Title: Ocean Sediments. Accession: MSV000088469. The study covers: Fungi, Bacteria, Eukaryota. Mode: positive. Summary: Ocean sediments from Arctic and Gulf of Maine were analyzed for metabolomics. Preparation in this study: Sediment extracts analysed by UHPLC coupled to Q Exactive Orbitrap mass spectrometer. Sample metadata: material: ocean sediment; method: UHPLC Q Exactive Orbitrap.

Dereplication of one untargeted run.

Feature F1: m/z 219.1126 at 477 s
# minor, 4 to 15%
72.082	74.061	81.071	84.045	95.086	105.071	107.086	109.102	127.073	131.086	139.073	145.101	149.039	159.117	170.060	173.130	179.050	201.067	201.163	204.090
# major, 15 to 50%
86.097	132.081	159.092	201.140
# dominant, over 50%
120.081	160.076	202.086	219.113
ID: Ion C12H15N2O2+, likely [M+H]+ of C12H14N2O2; structure open. Confidence 0.97.

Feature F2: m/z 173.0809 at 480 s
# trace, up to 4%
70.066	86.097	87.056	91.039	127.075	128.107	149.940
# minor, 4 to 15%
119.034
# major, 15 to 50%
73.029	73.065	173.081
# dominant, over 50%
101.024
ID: Composition C8H13O4+; not identified further. Confidence 1.00.

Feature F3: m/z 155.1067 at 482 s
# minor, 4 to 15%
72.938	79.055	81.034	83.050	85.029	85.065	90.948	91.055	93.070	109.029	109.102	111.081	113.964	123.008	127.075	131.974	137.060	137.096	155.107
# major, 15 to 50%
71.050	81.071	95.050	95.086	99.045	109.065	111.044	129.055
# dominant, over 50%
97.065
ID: Ion C9H15O2+, likely [M+H]+ of C9H14O2; structure open. Confidence 0.82.

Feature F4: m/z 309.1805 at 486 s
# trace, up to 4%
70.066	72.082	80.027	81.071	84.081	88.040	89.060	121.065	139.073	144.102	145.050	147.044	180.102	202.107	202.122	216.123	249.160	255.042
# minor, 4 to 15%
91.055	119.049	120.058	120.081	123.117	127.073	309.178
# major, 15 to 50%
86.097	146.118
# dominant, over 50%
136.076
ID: Level 3: related to the [M+H]+ ion of H-Tyr-Leu-OH, CC(C)CC(NC(=O)C(N)Cc1ccc(O)cc1)C(=O)O, with +CH2 (+14.0157 Da). That gives C16H24N2O4 ([M+H]+). The scaffold is a hypothesis.

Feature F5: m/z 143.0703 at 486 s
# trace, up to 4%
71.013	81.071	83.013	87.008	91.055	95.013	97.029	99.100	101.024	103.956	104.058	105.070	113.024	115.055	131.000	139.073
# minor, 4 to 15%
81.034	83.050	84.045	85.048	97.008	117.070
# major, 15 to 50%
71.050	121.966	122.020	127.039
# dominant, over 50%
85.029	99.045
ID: Composition C7H11O3+; not identified further. Confidence 1.00.

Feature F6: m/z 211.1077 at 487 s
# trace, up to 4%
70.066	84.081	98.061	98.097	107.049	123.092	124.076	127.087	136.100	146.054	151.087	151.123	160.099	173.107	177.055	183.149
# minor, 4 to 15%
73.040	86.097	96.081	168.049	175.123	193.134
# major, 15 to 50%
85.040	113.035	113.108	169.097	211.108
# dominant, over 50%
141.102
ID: Composition C10H15N2O3+; not identified further. Likely class: Carboxylic acids and derivatives. Confidence 0.94.
Ranked candidates for C10H14N2O3 [M+H]+: 1-acetyl-3-(2-methylpropylidene)piperazine-2,5-dione, CC(=O)N1CC(=O)NC(=CC(C)C)C1=O 15%; something else 85%

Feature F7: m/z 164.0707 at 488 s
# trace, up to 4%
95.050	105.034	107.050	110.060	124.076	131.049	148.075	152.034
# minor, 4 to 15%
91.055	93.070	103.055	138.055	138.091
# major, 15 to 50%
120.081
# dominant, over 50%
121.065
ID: Composition C9H10NO2+; not identified further. Confidence 1.00.

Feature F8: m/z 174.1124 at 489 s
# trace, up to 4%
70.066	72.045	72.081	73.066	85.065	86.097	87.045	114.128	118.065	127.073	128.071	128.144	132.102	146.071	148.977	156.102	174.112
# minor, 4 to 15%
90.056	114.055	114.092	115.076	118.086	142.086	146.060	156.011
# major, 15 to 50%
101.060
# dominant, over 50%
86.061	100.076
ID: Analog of 3-hydroxypentanoyl 5-aminovaleric acid (CCC(O)CC(=O)NCCCCC(=O)O); mass difference -44.0262, -C2H4O. Ion C8H16NO3+, neutral C8H15NO3. The scaffold is a hypothesis.

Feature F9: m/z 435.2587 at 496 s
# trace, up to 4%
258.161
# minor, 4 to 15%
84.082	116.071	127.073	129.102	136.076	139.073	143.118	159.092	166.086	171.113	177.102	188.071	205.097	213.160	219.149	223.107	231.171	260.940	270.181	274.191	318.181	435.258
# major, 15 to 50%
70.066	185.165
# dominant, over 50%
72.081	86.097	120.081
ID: Ion C22H35N4O5+, likely [M+H]+ of C22H34N4O5; structure open. Likely class: Polypeptides. Confidence 0.94.

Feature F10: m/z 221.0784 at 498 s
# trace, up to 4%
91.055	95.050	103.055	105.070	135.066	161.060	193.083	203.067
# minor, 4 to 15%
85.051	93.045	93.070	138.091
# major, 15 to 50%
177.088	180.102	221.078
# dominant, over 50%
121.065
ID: Composition C10H14NaO4+; not identified further. This ion alone may not settle the call. Confidence 0.95.

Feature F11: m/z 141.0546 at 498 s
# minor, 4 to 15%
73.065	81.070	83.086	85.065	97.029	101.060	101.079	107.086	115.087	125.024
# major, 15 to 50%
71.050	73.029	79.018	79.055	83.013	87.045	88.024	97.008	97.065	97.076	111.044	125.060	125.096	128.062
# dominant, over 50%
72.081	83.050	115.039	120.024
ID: Composition C7H9O3+; not identified further. Confidence 0.98.

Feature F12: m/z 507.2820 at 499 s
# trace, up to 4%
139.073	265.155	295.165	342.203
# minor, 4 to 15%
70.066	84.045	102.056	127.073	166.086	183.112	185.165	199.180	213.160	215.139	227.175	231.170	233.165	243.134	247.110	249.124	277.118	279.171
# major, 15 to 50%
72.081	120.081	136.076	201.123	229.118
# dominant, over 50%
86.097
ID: Ion C25H39N4O7+, likely [M+H]+ of C25H38N4O7; structure open. Likely class: Polypeptides. Confidence 0.94.

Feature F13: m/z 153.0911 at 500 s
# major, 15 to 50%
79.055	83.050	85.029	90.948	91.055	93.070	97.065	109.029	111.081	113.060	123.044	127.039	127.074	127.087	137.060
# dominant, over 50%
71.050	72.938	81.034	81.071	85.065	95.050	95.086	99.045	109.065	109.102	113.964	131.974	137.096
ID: Composition C9H13O2+; not identified further. Confidence 1.00.
Ranked candidates: Cc1ccc(C(C)CC=O)o1 as [M+H]+ 5%; 4-methoxy-2-propyl-2,3-dihydropyran-6-one, CCCC1CC(OC)=CC(=O)O1 as [M+H-H2O]+ 4%; 4-hydroxybut-2-enyl 2-methylbut-2-enoate, CC=C(C)C(=O)OCC=CCO as [M+H-H2O]+ 4%; something else 87%

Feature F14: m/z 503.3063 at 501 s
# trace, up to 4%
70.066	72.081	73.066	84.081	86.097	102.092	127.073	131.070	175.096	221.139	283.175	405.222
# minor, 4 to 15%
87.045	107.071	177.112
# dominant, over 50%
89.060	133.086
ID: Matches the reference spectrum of undecaethylene glycol. Formula C22H46O12, ion [M+H]+, structure OCCOCCOCCOCCOCCOCCOCCOCCOCCOCCOCCO. Compound class: Organic oxygen compounds / Organooxygen compounds.

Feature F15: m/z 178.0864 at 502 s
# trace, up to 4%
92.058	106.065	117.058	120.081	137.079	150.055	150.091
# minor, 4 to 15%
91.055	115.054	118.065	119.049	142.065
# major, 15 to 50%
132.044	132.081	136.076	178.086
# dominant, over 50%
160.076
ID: Ion C10H12NO2+, likely [M+H]+ of C10H11NO2; structure open. Confidence 0.89.
Ranked candidates for C10H11NO2 [M+H]+: 3-(2-hydroxyethyl)-1,3-dihydroindol-2-one, O=C1Nc2ccccc2C1CCO 9%; 3-hydroxy-1,3,4,5-tetrahydro-1-benzazepin-2-one, O=C1Nc2ccccc2CCC1O 8%; 3a-Hydroxyfuroindoline, OC12CCOC1Nc1ccccc12 4%; CC1c2ccccc2NC(=O)C1O (in silico) 3%; something else 76%

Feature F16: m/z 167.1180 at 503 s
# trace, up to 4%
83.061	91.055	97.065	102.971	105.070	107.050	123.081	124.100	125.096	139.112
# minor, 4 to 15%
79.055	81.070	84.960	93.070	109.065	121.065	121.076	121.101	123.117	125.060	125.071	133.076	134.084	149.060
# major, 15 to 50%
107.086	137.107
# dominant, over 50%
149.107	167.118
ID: Composition C9H15N2O+; not identified further. Confidence 0.99.

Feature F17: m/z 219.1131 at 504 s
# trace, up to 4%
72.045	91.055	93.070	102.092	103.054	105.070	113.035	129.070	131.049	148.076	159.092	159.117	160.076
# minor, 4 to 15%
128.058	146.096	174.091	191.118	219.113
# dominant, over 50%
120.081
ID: Composition C12H15N2O2+; not identified further. Likely class: Carboxylic acids and derivatives. Confidence 1.00.
Ranked candidates for C12H14N2O2 [M+H]+: Cyclo(L-Phe-Ala), CC1NC(=O)C(Cc2ccccc2)NC1=O 46%; something else 54%

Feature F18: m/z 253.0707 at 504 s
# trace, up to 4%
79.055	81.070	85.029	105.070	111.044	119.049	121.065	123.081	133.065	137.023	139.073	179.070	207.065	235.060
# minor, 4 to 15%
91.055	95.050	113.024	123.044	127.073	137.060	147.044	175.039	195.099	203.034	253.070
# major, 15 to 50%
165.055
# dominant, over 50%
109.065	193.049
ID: Ion C12H13O6+, likely [M+H]+ of C12H12O6; structure open. Confidence 0.86.

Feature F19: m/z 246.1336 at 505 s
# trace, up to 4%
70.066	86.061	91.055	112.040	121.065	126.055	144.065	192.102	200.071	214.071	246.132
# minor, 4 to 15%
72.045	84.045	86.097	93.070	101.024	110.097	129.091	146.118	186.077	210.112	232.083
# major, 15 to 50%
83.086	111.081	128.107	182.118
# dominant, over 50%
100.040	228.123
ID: Ion C11H20NO5+, likely [M+H]+ of C11H19NO5; structure open. Likely class: Fatty Acyls. Confidence 0.98.
Ranked candidates for C11H19NO5 [M+H]+: O=C(O)CCCCCCNC(=O)CCC(=O)O (in silico) 14%; 6-(3-carboxypropanoylamino)-2-methylhexanoic acid, CC(CCCCNC(=O)CCC(=O)O)C(=O)O 5%; something else 81%

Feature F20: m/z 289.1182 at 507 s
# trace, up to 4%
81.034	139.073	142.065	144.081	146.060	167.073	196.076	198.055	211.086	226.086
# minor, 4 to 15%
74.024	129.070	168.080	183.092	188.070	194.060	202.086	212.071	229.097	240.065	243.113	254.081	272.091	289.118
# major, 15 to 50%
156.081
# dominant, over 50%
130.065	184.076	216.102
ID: Formula C15H16N2O4 ([M+H]+), rings plus double bonds: 9. No structure assigned.
